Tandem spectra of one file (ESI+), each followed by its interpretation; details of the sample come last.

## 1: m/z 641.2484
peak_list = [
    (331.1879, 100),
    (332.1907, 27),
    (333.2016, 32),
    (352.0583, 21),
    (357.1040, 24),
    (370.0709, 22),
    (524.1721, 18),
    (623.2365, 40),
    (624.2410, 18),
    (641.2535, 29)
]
Ion C34H36F3N2O7+; neutral C34H35F3N2O7, RDBE 17; structure open. RT = 3.6 min.
Peak formulas, by exact mass: m/z 623.2365 C34H34F3N2O6+ (H2O lost); m/z 641.2535 C34H36F3N2O7+ precursor

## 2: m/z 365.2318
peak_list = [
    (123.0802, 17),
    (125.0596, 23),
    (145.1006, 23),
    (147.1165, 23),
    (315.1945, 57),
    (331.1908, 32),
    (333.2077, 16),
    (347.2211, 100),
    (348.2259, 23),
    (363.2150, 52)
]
Ion formula C21H33O5+; adduct and structure open. RT = 3.8 min.
Peak formulas, by exact mass: m/z 123.0802 C8H11O+; m/z 125.0596 C7H9O2+; m/z 145.1006 C11H13+; m/z 147.1165 C11H15+; m/z 315.1945 C20H27O3+ (CH6O2 lost); m/z 331.1908 C20H27O4+ (CH6O lost); m/z 333.2077 C20H29O4+ (CH4O lost); m/z 347.2211 C21H31O4+ (H2O lost)

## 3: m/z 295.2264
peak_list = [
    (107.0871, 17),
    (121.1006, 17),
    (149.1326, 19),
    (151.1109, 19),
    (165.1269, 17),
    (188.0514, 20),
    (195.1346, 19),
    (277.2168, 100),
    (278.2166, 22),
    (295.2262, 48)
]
Ion formula C18H31O3+; adduct and structure open. RT = 4.0 min.
Peak formulas, by exact mass: m/z 121.1006 C9H13+; m/z 149.1326 C11H17+; m/z 151.1109 C10H15O+; m/z 165.1269 C11H17O+; m/z 277.2168 C18H29O2+ (H2O lost); m/z 295.2262 C18H31O3+ precursor

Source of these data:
Sample origin: Cyanobacteria
Mass spectrometer: maXis
Study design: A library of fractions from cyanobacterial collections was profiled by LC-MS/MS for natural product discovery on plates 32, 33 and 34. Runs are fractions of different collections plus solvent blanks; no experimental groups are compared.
Study: Cyanobacteria Plate 32 33 34
Tags: cyanobacterial extracts
Accession: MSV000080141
